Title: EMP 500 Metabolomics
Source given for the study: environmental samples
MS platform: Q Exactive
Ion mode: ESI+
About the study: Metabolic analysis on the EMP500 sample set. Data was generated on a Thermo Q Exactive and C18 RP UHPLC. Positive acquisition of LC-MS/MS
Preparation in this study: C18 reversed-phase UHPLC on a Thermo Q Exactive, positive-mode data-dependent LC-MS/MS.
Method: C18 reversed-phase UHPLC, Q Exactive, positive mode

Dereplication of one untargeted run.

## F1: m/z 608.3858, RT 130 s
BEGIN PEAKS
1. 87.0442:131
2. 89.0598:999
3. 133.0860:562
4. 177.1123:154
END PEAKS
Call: Formula C26H54O14, ion [M+NH4]+. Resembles HO-PEG13-OH (OCCOCCOCCOCCOCCOCCOCCOCCOCCOCCOCCOCCOCCO) but not peak for peak; possibly an isomer.
Assigned peaks: 87.0442: C4H7O2+; 89.0598: C4H9O2+; 133.0860: C6H13O3+; 177.1123: C8H17O4+

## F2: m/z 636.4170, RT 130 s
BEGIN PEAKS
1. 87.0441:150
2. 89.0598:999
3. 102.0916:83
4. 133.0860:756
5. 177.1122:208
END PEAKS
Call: Likely formula C28H58O14 ([M+NH4]+, ion C28H62NO14+). Class: Organooxygen compounds.
Assigned peaks: 87.0441: C4H7O2+; 89.0598: C4H9O2+; 133.0860: C6H13O3+; 177.1122: C8H17O4+
Ranked candidates for C28H58O14 [M+NH4]+: 0.19 CCOCCOCCOCCOCCOCCOCCOCCOCCOCCOCCOCCOCCOCCO; 0.13 OCCOCCOCCOCCOCCOCCOCCCCOCCOCCOCCOCCOCCOCCO (in silico); 0.68 other

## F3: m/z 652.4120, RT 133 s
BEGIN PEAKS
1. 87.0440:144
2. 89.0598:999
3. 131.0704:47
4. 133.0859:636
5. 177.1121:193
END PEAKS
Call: Formula C28H58O15, ion [M+NH4]+. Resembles HO-PEG14-OH (OCCOCCOCCOCCOCCOCCOCCOCCOCCOCCOCCOCCOCCOCCO) but not peak for peak; possibly an isomer.
Assigned peaks: 87.0440: C4H7O2+; 89.0598: C4H9O2+; 131.0704: C6H11O3+; 133.0859: C6H13O3+; 177.1121: C8H17O4+

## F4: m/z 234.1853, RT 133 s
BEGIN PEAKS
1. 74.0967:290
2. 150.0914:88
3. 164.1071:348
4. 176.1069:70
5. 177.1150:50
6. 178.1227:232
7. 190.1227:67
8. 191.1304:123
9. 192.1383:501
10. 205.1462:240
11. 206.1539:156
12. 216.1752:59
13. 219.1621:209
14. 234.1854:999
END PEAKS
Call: Likely formula C15H23NO ([M+H]+, ion C15H24NO+).
Assigned peaks: 74.0967: C4H12N+; 150.0914: C9H12NO+ loss of C6H12; 164.1071: C10H14NO+ loss of C5H10; 176.1069: C11H14NO+ loss of C4H10; 178.1227: C11H16NO+ loss of C4H8; 190.1227: C12H16NO+ loss of C3H8; 191.1304: C12H17NO+•; 192.1383: C12H18NO+ loss of C3H6; 205.1462: C13H19NO+•; 206.1539: C13H20NO+ loss of C2H4; 216.1752: C15H22N+ loss of H2O; 219.1621: C14H21NO+•; 234.1854: C15H24NO+ precursor

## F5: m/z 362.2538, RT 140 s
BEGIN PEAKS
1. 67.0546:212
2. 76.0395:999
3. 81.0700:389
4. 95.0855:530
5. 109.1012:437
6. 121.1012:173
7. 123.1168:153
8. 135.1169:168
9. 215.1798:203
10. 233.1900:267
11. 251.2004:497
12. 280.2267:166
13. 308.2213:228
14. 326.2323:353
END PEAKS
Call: Likely formula C18H35NO6 ([M+H]+, ion C18H36NO6+). Class: Carboxylic acids and derivatives.
Assigned peaks: 67.0546: C5H7+; 76.0395: C2H6NO2+; 81.0700: C6H9+; 95.0855: C7H11+; 109.1012: C8H13+; 121.1012: C9H13+; 123.1168: C9H15+; 135.1169: C10H15+; 215.1798: C16H23+; 233.1900: C16H25O+; 251.2004: C16H27O2+; 280.2267: C17H30NO2+ loss of CH6O4; 308.2213: C18H30NO3+ loss of 3 H2O; 326.2323: C18H32NO4+ loss of 2 H2O
Ranked candidates for C18H35NO6 [M+H]+: 0.16 O=C(O)CNC(=O)CCCCCCCC(O)C(O)CCCCCCO (in silico); 0.84 other

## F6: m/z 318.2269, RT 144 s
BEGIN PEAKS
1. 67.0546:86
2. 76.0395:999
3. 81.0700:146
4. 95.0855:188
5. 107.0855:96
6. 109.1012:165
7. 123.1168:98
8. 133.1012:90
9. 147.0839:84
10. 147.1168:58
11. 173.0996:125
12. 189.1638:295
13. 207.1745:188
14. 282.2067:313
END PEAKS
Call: Likely formula C16H31NO5 ([M+H]+, ion C16H32NO5+).
Assigned peaks: 67.0546: C5H7+; 76.0395: C2H6NO2+; 81.0700: C6H9+; 95.0855: C7H11+; 107.0855: C8H11+; 109.1012: C8H13+; 123.1168: C9H15+; 133.1012: C10H13+; 147.1168: C11H15+; 189.1638: C14H21+; 207.1745: C14H23O+; 282.2067: C16H28NO3+ loss of 2 H2O

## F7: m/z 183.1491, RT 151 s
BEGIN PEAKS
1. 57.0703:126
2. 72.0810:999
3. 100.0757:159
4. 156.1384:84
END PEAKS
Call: Ion formula C10H19N2O+; adduct and structure open.
Assigned peaks: 57.0703: C4H9+; 72.0810: C4H10N+; 100.0757: C5H10NO+ loss of C5H9N; 156.1384: C9H18NO+ loss of HCN

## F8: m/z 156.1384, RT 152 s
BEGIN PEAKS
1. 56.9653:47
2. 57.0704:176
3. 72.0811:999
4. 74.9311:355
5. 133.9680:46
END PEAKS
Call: Ion formula C9H18NO+; adduct and structure open.
Assigned peaks: 57.0704: C4H9+ loss of C5H9NO; 72.0811: C4H10N+ loss of C5H8O
Ranked candidates: 0.25 Imagabalin, CCCC(C)CC(N)CC(=O)O as [M+H-H2O]+; 0.05 3-methyl-N-(2-methylprop-2-enyl)butanamide, C=C(C)CNC(=O)CC(C)C as [M+H]+; 0.70 other

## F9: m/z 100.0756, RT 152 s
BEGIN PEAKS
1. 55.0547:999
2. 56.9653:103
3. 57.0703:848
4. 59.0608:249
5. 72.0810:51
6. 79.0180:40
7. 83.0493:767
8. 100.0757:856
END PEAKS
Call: Ion formula C5H10NO+; adduct and structure open.
Assigned peaks: 55.0547: C4H7+ loss of CH3NO; 57.0703: C4H9+ loss of HNCO; 72.0810: C4H10N+ loss of CO; 83.0493: C5H7O+ loss of NH3; 100.0757: C5H10NO+ precursor

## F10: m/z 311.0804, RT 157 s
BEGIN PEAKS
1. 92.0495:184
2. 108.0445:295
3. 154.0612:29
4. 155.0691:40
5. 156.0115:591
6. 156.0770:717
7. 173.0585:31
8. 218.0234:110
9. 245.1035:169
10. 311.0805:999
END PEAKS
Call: Putatively Sulfadimethoxine (C12H14N4O4S, [M+H]+): COc1cc(NS(=O)(=O)c2ccc(N)cc2)nc(OC)n1 The isomer Sulfadoxine (COc1ncnc(NS(=O)(=O)c2ccc(N)cc2)c1OC) fits about as well.
Assigned peaks: 92.0495: C6H6N+; 108.0445: C6H6NO+; 154.0612: C6H8N3O2+; 156.0115: C6H6NO2S+; 156.0770: C6H10N3O2+; 218.0234: C6H8N3O4S+ loss of C6H7N; 245.1035: C12H13N4O2+ loss of H2O2S; 311.0805: C12H15N4O4S+ precursor

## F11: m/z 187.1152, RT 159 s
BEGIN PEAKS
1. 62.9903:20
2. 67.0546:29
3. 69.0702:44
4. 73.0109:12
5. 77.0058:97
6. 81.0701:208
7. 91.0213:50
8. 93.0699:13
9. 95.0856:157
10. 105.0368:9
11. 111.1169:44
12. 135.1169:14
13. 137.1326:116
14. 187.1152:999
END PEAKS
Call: Ion formula C10H19OS+; adduct and structure open.
Assigned peaks: 62.9903: CH3OS+; 67.0546: C5H7+; 69.0702: C5H9+; 73.0109: C3H5S+; 77.0058: C2H5OS+; 81.0701: C6H9+; 91.0213: C3H7OS+ loss of C7H12; 93.0699: C7H9+ loss of C3H10OS; 95.0856: C7H11+ loss of C3H8OS; 105.0368: C4H9OS+ loss of C6H10; 111.1169: C8H15+ loss of C2H4OS; 135.1169: C10H15+ loss of H4OS; 137.1326: C10H17+ loss of H2OS; 187.1152: C10H19OS+ precursor

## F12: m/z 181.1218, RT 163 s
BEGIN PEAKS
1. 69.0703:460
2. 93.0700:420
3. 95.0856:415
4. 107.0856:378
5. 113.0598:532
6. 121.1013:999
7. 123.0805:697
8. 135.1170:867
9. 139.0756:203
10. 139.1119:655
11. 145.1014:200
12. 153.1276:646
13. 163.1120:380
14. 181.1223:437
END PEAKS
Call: Ion formula C11H17O2+; adduct and structure open.
Assigned peaks: 69.0703: C5H9+; 93.0700: C7H9+ loss of C4H8O2; 95.0856: C7H11+ loss of C4H6O2; 107.0856: C8H11+ loss of C3H6O2; 113.0598: C6H9O2+ loss of C5H8; 121.1013: C9H13+ loss of C2H4O2; 123.0805: C8H11O+ loss of C3H6O; 135.1170: C10H15+ loss of CH2O2; 139.0756: C8H11O2+ loss of C3H6; 139.1119: C9H15O+ loss of C2H2O; 145.1014: C11H13+ loss of 2 H2O; 153.1276: C10H17O+ loss of CO; 163.1120: C11H15O+ loss of H2O; 181.1223: C11H17O2+ precursor

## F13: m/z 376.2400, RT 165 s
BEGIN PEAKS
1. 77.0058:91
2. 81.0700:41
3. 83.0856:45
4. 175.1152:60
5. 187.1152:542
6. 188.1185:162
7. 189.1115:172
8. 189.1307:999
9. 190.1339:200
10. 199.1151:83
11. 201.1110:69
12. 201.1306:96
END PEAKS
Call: No confident match or formula.

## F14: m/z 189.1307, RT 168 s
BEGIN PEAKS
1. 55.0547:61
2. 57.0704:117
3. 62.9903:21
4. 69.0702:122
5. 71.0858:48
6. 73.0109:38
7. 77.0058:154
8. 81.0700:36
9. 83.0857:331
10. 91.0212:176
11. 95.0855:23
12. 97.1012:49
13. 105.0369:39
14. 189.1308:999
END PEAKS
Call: Likely formula C10H20OS ([M+H]+, ion C10H21OS+).
Assigned peaks: 55.0547: C4H7+; 57.0704: C4H9+; 62.9903: CH3OS+; 69.0702: C5H9+; 71.0858: C5H11+; 73.0109: C3H5S+; 77.0058: C2H5OS+; 81.0700: C6H9+; 83.0857: C6H11+; 91.0212: C3H7OS+ loss of C7H14; 95.0855: C7H11+ loss of C3H10OS; 97.1012: C7H13+ loss of C3H8OS; 105.0369: C4H9OS+ loss of C6H12; 189.1308: C10H21OS+ precursor

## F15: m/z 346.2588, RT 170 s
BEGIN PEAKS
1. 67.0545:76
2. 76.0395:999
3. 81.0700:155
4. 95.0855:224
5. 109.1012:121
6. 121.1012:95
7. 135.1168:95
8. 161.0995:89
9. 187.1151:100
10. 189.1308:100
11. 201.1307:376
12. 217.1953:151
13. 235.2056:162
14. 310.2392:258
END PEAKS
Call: Likely formula C18H35NO5 ([M+H]+, ion C18H36NO5+). Class: Carboxylic acids and derivatives.
Assigned peaks: 67.0545: C5H7+; 76.0395: C2H6NO2+; 81.0700: C6H9+; 95.0855: C7H11+; 109.1012: C8H13+; 121.1012: C9H13+; 135.1168: C10H15+; 217.1953: C16H25+; 235.2056: C16H27O+; 310.2392: C18H32NO3+ loss of 2 H2O

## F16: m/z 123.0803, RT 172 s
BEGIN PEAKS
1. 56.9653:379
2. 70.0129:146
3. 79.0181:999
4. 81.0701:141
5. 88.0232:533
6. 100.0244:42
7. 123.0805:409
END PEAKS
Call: Likely formula C8H10O ([M+H]+, ion C8H11O+).
Assigned peaks: 79.0181: C5H3O+ loss of C3H8; 81.0701: C6H9+ loss of C2H2O; 123.0805: C8H11O+ precursor

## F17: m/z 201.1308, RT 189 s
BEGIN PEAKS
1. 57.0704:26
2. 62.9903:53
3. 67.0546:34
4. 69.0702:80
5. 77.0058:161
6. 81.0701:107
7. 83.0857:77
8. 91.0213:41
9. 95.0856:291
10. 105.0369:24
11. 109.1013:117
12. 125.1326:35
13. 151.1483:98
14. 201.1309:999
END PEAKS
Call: Ion formula C11H21OS+; adduct and structure open.
Assigned peaks: 57.0704: C4H9+; 62.9903: CH3OS+; 67.0546: C5H7+; 69.0702: C5H9+; 77.0058: C2H5OS+; 81.0701: C6H9+; 83.0857: C6H11+; 91.0213: C3H7OS+; 95.0856: C7H11+; 105.0369: C4H9OS+ loss of C7H12; 109.1013: C8H13+ loss of C3H8OS; 125.1326: C9H17+ loss of C2H4OS; 151.1483: C11H19+ loss of H2OS; 201.1309: C11H21OS+ precursor

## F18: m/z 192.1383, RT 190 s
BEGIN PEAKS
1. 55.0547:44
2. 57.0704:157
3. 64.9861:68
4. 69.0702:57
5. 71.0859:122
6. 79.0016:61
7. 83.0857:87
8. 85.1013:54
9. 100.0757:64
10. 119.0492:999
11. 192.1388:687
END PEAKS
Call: Ion formula C12H18NO+; adduct and structure open. Class: Benzene and substituted derivatives.
Assigned peaks: 55.0547: C4H7+; 57.0704: C4H9+; 69.0702: C5H9+; 71.0859: C5H11+; 83.0857: C6H11+; 85.1013: C6H13+; 100.0757: C5H10NO+ loss of C7H8; 119.0492: C8H7O+ loss of C4H11N; 192.1388: C12H18NO+ precursor

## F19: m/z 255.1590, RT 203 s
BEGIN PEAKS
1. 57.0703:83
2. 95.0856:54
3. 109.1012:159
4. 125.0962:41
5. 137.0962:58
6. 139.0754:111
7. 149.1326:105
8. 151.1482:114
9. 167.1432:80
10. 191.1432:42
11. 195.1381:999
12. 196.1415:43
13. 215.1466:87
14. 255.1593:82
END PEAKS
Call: Likely formula C14H22O4 ([M+H]+, ion C14H23O4+).
Assigned peaks: 57.0703: C4H9+; 95.0856: C7H11+; 109.1012: C8H13+; 125.0962: C8H13O+; 137.0962: C9H13O+; 139.0754: C8H11O2+; 149.1326: C11H17+; 151.1482: C11H19+; 167.1432: C11H19O+ loss of C3H4O3; 191.1432: C13H19O+ loss of CH2O2 + H2O; 195.1381: C12H19O2+ loss of C2H4O2; 255.1593: C14H23O4+ precursor

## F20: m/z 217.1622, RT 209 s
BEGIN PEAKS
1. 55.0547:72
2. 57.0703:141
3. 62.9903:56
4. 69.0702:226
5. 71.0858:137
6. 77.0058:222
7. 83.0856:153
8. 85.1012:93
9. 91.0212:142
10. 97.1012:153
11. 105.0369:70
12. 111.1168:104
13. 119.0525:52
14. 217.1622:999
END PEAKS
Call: Likely formula C12H24OS ([M+H]+, ion C12H25OS+).
Assigned peaks: 55.0547: C4H7+; 57.0703: C4H9+; 62.9903: CH3OS+; 69.0702: C5H9+; 71.0858: C5H11+; 77.0058: C2H5OS+; 83.0856: C6H11+; 85.1012: C6H13+; 91.0212: C3H7OS+; 97.1012: C7H13+; 105.0369: C4H9OS+; 111.1168: C8H15+; 119.0525: C5H11OS+ loss of C7H14; 217.1622: C12H25OS+ precursor
Ranked candidates for C12H24OS [M+H]+: 0.10 CCCCCCCCCCCC=S=O (in silico); 0.90 other

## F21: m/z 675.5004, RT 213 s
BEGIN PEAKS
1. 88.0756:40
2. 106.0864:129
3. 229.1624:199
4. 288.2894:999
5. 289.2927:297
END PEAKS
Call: Unassigned.

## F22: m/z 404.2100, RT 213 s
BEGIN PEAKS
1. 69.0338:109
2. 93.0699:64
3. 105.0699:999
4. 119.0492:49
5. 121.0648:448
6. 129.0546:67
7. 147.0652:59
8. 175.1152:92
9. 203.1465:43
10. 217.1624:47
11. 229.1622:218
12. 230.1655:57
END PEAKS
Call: Likely formula C22H26O6 ([M+NH4]+, ion C22H30NO6+).
Assigned peaks: 69.0338: C4H5O+; 93.0699: C7H9+; 105.0699: C8H9+; 119.0492: C8H7O+; 121.0648: C8H9O+; 129.0546: C6H9O3+; 147.0652: C6H11O4+
Ranked candidates for C22H26O6 [M+NH4]+: 0.47 Cc1ccc(C2OC3COC(c4ccc(C)cc4)OC3C(C(O)CO)O2)cc1; 0.09 Cc1ccc(C2OCC(C(O)C(O)C3COC(c4ccc(C)cc4)O3)O2)cc1; 0.04 Cc1ccccc1C1OC2COC(c3ccccc3C)OC2C(C(O)CO)O1; 0.03 Cc1ccc(C2OCC(C3OC(c4ccc(C)cc4)OC3C(O)CO)O2)cc1; 0.37 other

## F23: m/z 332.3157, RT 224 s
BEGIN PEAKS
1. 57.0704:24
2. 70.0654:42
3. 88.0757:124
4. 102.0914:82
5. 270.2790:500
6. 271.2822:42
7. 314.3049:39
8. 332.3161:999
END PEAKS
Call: Likely formula C19H41NO3 ([M+H]+, ion C19H42NO3+). Class: Organonitrogen compounds.
Assigned peaks: 57.0704: C4H9+; 70.0654: C4H8N+; 88.0757: C4H10NO+; 102.0914: C5H12NO+; 270.2790: C17H36NO+ loss of C2H6O2; 314.3049: C19H40NO2+ loss of H2O; 332.3161: C19H42NO3+ precursor
Ranked candidates for C19H41NO3 [M+H]+: 0.20 CCCCCCCCCCCCCN(CCO)CCOCCO (in silico); 0.80 other

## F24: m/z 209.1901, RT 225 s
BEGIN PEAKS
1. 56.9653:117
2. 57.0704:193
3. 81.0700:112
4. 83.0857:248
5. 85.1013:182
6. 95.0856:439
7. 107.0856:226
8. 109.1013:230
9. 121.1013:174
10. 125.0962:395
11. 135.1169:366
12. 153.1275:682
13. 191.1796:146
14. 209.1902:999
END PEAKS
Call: Ion formula C14H25O+; adduct and structure open.
Assigned peaks: 57.0704: C4H9+; 81.0700: C6H9+; 83.0857: C6H11+; 85.1013: C6H13+; 95.0856: C7H11+; 107.0856: C8H11+; 109.1013: C8H13+; 121.1013: C9H13+ loss of C5H12O; 125.0962: C8H13O+ loss of C6H12; 135.1169: C10H15+ loss of C4H10O; 153.1275: C10H17O+ loss of C4H8; 191.1796: C14H23+ loss of H2O; 209.1902: C14H25O+ precursor
Ranked candidates for C14H26O2 [M+H-H2O]+: 0.30 2,4,7,9-Tetramethyl-5-decyne-4,7-diol, CC(C)CC(C)(O)C#CC(C)(O)CC(C)C; 0.70 other

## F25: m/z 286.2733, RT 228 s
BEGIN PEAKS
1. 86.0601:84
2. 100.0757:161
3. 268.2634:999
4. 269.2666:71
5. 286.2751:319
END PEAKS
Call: Ion formula C17H36NO2+; adduct and structure open.
Assigned peaks: 86.0601: C4H8NO+; 100.0757: C5H10NO+; 268.2634: C17H34NO+ loss of H2O; 286.2751: C17H36NO2+ precursor

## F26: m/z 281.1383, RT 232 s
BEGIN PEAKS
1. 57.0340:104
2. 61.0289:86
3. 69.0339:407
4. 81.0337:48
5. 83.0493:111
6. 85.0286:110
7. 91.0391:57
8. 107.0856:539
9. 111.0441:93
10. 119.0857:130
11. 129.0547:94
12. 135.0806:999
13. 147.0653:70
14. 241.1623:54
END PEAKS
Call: Ion formula C15H21O5+; adduct and structure open.
Assigned peaks: 57.0340: C3H5O+; 61.0289: C2H5O2+; 69.0339: C4H5O+; 81.0337: C5H5O+; 83.0493: C5H7O+; 85.0286: C4H5O2+; 91.0391: C3H7O3+; 107.0856: C8H11+; 111.0441: C6H7O2+; 119.0857: C9H11+; 129.0547: C6H9O3+; 135.0806: C9H11O+; 147.0653: C6H11O4+
Ranked candidates for C15H22O6 [M+H-H2O]+: 0.27 Cc1ccc(C2OC(CO)C(O)C(C(O)CO)O2)cc1C; 0.09 Cc1ccc(C2OCC(O)C(C(O)C(O)CO)O2)cc1C; 0.07 Cc1ccc(C2OCC(O)C(C(O)C(O)CO)O2)c(C)c1; 0.57 other

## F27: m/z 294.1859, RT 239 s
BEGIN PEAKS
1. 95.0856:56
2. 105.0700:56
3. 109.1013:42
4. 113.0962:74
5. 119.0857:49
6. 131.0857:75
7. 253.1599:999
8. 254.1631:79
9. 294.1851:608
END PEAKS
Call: Ion formula probably C20H24NO+.
Assigned peaks: 95.0856: C7H11+; 105.0700: C8H9+; 109.1013: C8H13+; 113.0962: C7H13O+; 119.0857: C9H11+; 131.0857: C10H11+; 253.1599: C18H21O+ loss of C2H3N; 294.1851: C20H24NO+ precursor

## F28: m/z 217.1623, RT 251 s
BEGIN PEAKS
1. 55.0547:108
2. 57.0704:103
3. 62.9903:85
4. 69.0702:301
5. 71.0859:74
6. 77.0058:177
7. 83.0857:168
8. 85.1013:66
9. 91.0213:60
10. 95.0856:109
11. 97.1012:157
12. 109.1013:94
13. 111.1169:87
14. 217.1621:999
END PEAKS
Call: Likely formula C12H24OS ([M+H]+, ion C12H25OS+).
Assigned peaks: 55.0547: C4H7+; 57.0704: C4H9+; 62.9903: CH3OS+; 69.0702: C5H9+; 71.0859: C5H11+; 77.0058: C2H5OS+; 83.0857: C6H11+; 85.1013: C6H13+; 91.0213: C3H7OS+; 95.0856: C7H11+; 97.1012: C7H13+; 109.1013: C8H13+; 111.1169: C8H15+; 217.1621: C12H25OS+ precursor
Ranked candidates for C12H24OS [M+H]+: 0.10 CCCCCCCCCCCC=S=O (in silico); 0.90 other

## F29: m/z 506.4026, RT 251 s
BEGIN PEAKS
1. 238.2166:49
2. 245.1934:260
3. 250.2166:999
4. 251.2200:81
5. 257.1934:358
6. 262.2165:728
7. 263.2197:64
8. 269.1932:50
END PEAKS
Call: Unassigned.

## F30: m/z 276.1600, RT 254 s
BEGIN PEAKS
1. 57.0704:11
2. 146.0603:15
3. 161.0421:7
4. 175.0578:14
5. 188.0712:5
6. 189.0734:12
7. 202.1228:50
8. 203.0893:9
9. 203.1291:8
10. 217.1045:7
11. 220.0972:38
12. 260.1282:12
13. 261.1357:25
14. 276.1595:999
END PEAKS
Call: Likely formula C16H21NO3 ([M+H]+, ion C16H22NO3+).
Assigned peaks: 57.0704: C4H9+; 146.0603: C9H8NO+; 188.0712: C11H10NO2+ loss of C5H12O; 202.1228: C13H16NO+ loss of C3H6O2; 220.0972: C12H14NO3+ loss of C4H8; 260.1282: C15H18NO3+ loss of CH4; 261.1357: C15H19NO3+•; 276.1595: C16H22NO3+ precursor

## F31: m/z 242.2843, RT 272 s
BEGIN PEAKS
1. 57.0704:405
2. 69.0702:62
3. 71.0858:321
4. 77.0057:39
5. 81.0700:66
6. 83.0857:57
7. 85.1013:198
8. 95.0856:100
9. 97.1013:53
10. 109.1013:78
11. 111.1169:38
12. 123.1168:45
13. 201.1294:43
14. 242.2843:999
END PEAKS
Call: Ion formula C16H36N+; adduct and structure open. Class: Organonitrogen compounds.
Assigned peaks: 57.0704: C4H9+; 69.0702: C5H9+; 71.0858: C5H11+; 83.0857: C6H11+; 85.1013: C6H13+; 97.1013: C7H13+; 111.1169: C8H15+; 242.2843: C16H36N+ precursor

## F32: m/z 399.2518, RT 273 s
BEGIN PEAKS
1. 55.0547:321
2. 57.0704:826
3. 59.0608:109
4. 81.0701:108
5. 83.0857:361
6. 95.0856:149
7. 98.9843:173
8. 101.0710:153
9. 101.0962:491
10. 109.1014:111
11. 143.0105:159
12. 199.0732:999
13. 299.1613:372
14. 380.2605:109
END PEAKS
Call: C18H39O7P, seen as [M+H]+; assigned to Tri(butoxyethyl)phosphate, CCCCOCCOP(=O)(OCCOCCCC)OCCOCCCC.
Assigned peaks: 55.0547: C4H7+; 57.0704: C4H9+; 81.0701: C6H9+; 83.0857: C6H11+; 95.0856: C7H11+; 98.9843: H4O4P+; 101.0962: C6H13O+; 109.1014: C8H13+; 143.0105: C2H8O5P+; 199.0732: C6H16O5P+; 299.1613: C12H28O6P+
Ranked candidates for C18H39O7P [M+H]+: 0.93 Tri(butoxyethyl)phosphate, CCCCOCCOP(=O)(OCCOCCCC)OCCOCCCC; 0.07 other

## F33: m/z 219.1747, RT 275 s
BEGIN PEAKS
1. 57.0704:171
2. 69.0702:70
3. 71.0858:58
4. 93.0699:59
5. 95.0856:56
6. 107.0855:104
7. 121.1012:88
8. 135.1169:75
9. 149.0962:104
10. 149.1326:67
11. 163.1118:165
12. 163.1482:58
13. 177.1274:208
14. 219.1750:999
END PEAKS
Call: Ion formula C15H23O+; adduct and structure open.
Assigned peaks: 57.0704: C4H9+; 69.0702: C5H9+; 71.0858: C5H11+; 93.0699: C7H9+; 95.0856: C7H11+; 107.0855: C8H11+; 121.1012: C9H13+ loss of C6H10O; 135.1169: C10H15+ loss of C5H8O; 149.0962: C10H13O+ loss of C5H10; 149.1326: C11H17+ loss of C4H6O; 163.1118: C11H15O+ loss of C4H8; 163.1482: C12H19+ loss of C3H4O; 177.1274: C12H17O+ loss of C3H6; 219.1750: C15H23O+ precursor
